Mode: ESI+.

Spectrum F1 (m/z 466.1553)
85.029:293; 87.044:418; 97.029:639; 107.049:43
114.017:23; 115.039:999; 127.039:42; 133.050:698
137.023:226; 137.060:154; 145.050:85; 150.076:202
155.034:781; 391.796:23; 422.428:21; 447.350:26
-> Composition C18H28NO13+; not identified further. Confidence 1.00. RT 1.0 min.
Fragment ions: 85.029: C4H5O2+ | 87.044: C4H7O2+ | 97.029: C5H5O2+ | 107.049: C7H7O+ | 115.039: C5H7O3+ | 127.039: C6H7O3+ | 133.050: C5H9O4+ | 137.023: C7H5O3+ | 137.060: C8H9O2+ | 145.050: C6H9O4+ | 150.076: C5H12NO4+ | 155.034: C7H7O4+

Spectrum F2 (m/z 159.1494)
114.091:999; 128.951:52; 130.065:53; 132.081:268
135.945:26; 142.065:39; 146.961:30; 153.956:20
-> Ion C8H19N2O+, likely [M+H]+ of C8H18N2O; structure open. Confidence 0.93. RT 1.0 min.
Fragment ions: 114.091: C6H12NO+ (loss of C2H7N)

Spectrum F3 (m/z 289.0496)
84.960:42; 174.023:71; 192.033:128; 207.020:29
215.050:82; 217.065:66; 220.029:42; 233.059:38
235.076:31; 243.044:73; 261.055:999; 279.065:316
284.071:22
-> Unknown. RT 1.1 min.

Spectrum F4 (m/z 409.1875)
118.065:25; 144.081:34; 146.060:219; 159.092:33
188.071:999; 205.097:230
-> Composition C22H25N4O4+; not identified further. Class: Indoles and derivatives. Confidence 0.99. RT 1.1 min.
Fragment ions: 146.060: C9H8NO+ | 188.071: C11H10NO2+ | 205.097: C11H13N2O2+
Possible structures for C11H12N2O2 [2M+H]+ (probability): Tryptophan, NC(Cc1c[nH]c2ccccc12)C(=O)O (0.30) | not listed (0.70)

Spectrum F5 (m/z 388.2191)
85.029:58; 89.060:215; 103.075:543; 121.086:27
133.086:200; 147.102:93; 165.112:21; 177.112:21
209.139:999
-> Ion C15H34NO10+, likely [M+NH4]+ of C15H30O10; structure open. Class: Organooxygen compounds. Confidence 0.99. RT 1.2 min.
Fragment ions: 85.029: C4H5O2+ | 89.060: C4H9O2+ | 103.075: C5H11O2+ | 133.086: C6H13O3+ | 147.102: C7H15O3+ | 209.139: C9H21O5+
Possible structures for C15H30O10 [M+NH4]+ (probability): COCCOCCOCCOCCOC1OC(CO)C(O)C(O)C1O (in silico) (0.22) | not listed (0.78)

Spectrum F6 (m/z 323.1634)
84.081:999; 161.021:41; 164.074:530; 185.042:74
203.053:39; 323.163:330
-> No confident match or formula. RT 1.3 min.

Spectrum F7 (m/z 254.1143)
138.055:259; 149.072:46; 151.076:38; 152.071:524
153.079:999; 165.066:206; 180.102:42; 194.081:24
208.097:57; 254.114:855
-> Composition C11H16N3O4+; not identified further. Class: Pyridines and derivatives. Confidence 0.96. RT 1.4 min.
Fragment ions: 138.055: C7H8NO2+ | 149.072: C8H9N2O+ | 152.071: C8H10NO2+ | 153.079: C8H11NO2+• | 165.066: C8H9N2O2+ (loss of C3H7NO2) | 180.102: C10H14NO2+ (loss of CH2N2O2) | 254.114: C11H16N3O4+ (precursor)

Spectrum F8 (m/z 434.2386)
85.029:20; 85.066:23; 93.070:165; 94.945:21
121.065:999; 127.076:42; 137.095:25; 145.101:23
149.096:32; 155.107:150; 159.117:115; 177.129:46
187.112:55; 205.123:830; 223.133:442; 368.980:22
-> Level 4: C20H32O9 | [M+NH4]+. RT 1.4 min.
Fragment ions: 93.070: C7H9+ | 121.065: C8H9O+ | 127.076: C7H11O2+ | 155.107: C9H15O2+ | 159.117: C12H15+ | 187.112: C13H15O+ | 205.123: C13H17O2+ | 223.133: C13H19O3+

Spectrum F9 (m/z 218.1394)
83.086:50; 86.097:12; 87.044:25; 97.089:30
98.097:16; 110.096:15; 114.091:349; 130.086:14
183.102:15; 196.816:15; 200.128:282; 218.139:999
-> Composition C10H20NO4+; not identified further. Confidence 0.97. RT 1.4 min.
Fragment ions: 83.086: C6H11+ | 87.044: C4H7O2+ | 98.097: C6H12N+ | 110.096: C7H12N+ | 114.091: C6H12NO+ | 183.102: C10H15O3+ (loss of H2O + NH3) | 200.128: C10H18NO3+ (loss of H2O) | 218.139: C10H20NO4+ (precursor)

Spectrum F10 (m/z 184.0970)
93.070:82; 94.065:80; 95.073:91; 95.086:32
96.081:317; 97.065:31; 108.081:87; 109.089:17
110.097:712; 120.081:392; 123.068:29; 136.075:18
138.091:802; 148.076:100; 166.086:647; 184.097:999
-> Ion C9H14NO3+, likely [M+H]+ of C9H13NO3; structure open. Confidence 0.97. RT 1.4 min.
Fragment ions: 93.070: C7H9+ (loss of C2H5NO3) | 94.065: C6H8N+ (loss of C3H6O3) | 96.081: C6H10N+ (loss of C3H4O3) | 108.081: C7H10N+ (loss of C2H4O3) | 110.097: C7H12N+ (loss of C2H2O3) | 120.081: C8H10N+ (loss of CH2O2 + H2O) | 138.091: C8H12NO+ (loss of CH2O2) | 148.076: C9H10NO+ (loss of 2 H2O) | 166.086: C9H12NO2+ (loss of H2O) | 184.097: C9H14NO3+ (precursor)
Possible structures for C9H13NO3 [M+H]+ (probability): 2-(2,5-dimethylpyrrol-1-yl)-3-hydroxypropanoic acid, Cc1ccc(C)n1C(CO)C(=O)O (0.44) | 3-(2,4-dimethyl-1H-pyrrol-3-yl)-2-hydroxypropanoic acid, Cc1c[nH]c(C)c1CC(O)C(=O)O (0.20) | not listed (0.36)

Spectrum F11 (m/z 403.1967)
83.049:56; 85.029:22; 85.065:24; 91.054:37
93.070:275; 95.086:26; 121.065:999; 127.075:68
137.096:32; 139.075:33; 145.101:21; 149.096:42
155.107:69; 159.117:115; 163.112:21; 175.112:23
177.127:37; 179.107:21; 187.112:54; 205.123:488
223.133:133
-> Ion C19H31O9+, likely [M+H]+ of C19H30O9; structure open. Confidence 0.84. RT 1.5 min.
Fragment ions: 83.049: C5H7O+ | 93.070: C7H9+ | 121.065: C8H9O+ | 127.075: C7H11O2+ | 149.096: C10H13O+ | 155.107: C9H15O2+ | 159.117: C12H15+ | 187.112: C13H15O+ | 205.123: C13H17O2+ | 223.133: C13H19O3+

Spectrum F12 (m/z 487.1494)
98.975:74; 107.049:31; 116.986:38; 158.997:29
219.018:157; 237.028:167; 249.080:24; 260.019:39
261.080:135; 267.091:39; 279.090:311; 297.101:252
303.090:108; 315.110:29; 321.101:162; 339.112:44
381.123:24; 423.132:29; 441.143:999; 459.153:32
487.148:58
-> Unassigned. RT 1.5 min.

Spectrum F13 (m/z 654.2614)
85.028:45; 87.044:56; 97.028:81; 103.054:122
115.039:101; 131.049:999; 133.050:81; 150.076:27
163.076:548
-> Ion C27H44NO17+, likely [M+NH4]+ of C27H40O17; structure open. Class: Fatty Acyls. Confidence 0.99. RT 1.5 min.
Fragment ions: 85.028: C4H5O2+ | 87.044: C4H7O2+ | 97.028: C5H5O2+ | 103.054: C8H7+ | 115.039: C5H7O3+ | 131.049: C9H7O+ | 133.050: C5H9O4+ | 163.076: C10H11O2+
Possible structures for C27H40O17 [M+NH4]+ (probability): COc1cc(C=CCOC2OC(COC3OCC(O)(CO)C3O)C(O)C(O)C2O)ccc1OC1OC(CO)C(O)C(O)C1O (in silico) (0.05) | COc1cc(C=CCOC2OC(CO)C(O)C(O)C2O)ccc1OC1OC(CO)C(O)C(OC2OCC(O)(CO)C2O)C1O (in silico) (0.04) | COc1cc(C=CCOC2OC(CO)C(O)C(O)C2O)ccc1OC1OC(COC2OCC(O)(CO)C2O)C(O)C(O)C1O (in silico) (0.03) | COc1cc(C=CCOC2OC(CO)C(O)C(O)C2O)ccc1OC1OC(CO)C(O)C(O)C1OC1OCC(O)(CO)C1O (in silico) (0.03) | not listed (0.85)

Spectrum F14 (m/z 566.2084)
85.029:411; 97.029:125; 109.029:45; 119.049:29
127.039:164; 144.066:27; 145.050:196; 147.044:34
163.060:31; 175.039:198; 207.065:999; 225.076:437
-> Ion C23H36NO15+, likely [M+NH4]+ of C23H32O15; structure open. Class: Organooxygen compounds. Confidence 1.00. RT 1.7 min.
Fragment ions: 85.029: C4H5O2+ | 97.029: C5H5O2+ | 109.029: C6H5O2+ | 127.039: C6H7O3+ | 145.050: C6H9O4+ | 175.039: C10H7O3+ | 207.065: C11H11O4+ | 225.076: C11H13O5+
Possible structures for C23H32O15 [M+NH4]+ (probability): COc1cc(C=CC(=O)O)cc(OC)c1OC1OC(COC2OC(CO)C(O)C(O)C2O)C(O)C(O)C1O (in silico) (0.15) | COc1cc(C=CC(=O)O)cc(OC)c1OC1OC(CO)C(O)C(O)C1OC1OC(CO)C(O)C(O)C1O (in silico) (0.03) | not listed (0.82)

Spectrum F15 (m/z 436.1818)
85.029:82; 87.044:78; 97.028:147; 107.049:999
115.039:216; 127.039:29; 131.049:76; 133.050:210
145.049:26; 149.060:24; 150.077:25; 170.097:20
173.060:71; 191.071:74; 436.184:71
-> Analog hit: a known compound | CC(CCc1ccc(O)cc1)OC1OC(COC2OCC(O)(CO)C2O)C(O)C(O)C1O | [M+NH4]+ | delta -42.0470 | -C3H6. So [M+NH4]+ of C18H26O11. The link is tentative. RT 1.7 min.
Fragment ions: 85.029: C4H5O2+ | 87.044: C4H7O2+ | 97.028: C5H5O2+ | 107.049: C7H7O+ | 115.039: C5H7O3+ | 127.039: C6H7O3+ | 131.049: C9H7O+ | 133.050: C5H9O4+ | 145.049: C6H9O4+ | 149.060: C9H9O2+ | 150.077: C5H12NO4+ | 173.060: C11H9O2+ | 191.071: C11H11O3+ | 436.184: C18H30NO11+ (precursor)

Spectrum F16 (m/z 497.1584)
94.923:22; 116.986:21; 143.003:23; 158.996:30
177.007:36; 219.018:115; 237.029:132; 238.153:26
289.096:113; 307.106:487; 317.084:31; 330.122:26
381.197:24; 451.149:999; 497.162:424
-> Not annotated. RT 1.8 min.

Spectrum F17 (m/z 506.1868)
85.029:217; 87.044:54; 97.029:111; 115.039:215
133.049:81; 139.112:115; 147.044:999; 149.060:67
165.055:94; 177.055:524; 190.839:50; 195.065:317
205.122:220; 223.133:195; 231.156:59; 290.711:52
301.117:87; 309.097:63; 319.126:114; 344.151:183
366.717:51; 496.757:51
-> Ion C21H32NO13+, likely [M+NH4]+ of C21H28O13; structure open. Confidence 0.95. RT 1.8 min.
Fragment ions: 85.029: C4H5O2+ | 87.044: C4H7O2+ | 97.029: C5H5O2+ | 115.039: C5H7O3+ | 133.049: C5H9O4+ | 139.112: C9H15O+ | 147.044: C9H7O2+ | 149.060: C9H9O2+ | 165.055: C9H9O3+ | 177.055: C10H9O3+ | 195.065: C10H11O4+ | 205.122: C13H17O2+ | 223.133: C13H19O3+ | 309.097: C15H17O7+ | 319.126: C13H21NO8+• | 344.151: C19H22NO5+

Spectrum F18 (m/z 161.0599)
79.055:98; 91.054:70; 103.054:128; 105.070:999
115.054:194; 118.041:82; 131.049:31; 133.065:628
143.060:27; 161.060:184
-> Composition C10H9O2+; not identified further. Confidence 1.00. RT 1.8 min.
Fragment ions: 79.055: C6H7+ (loss of C4H2O2) | 91.054: C7H7+ (loss of C3H2O2) | 103.054: C8H7+ (loss of C2H2O2) | 105.070: C8H9+ (loss of C2O2) | 115.054: C9H7+ (loss of CH2O2) | 133.065: C9H9O+ (loss of CO) | 161.060: C10H9O2+ (precursor)

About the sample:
Sample origin: Cucumis melo
Acquired on: Q Exactive
Sample: treatment: Bacillus FZB42; material: leaf 5
Dataset: bacterized plants
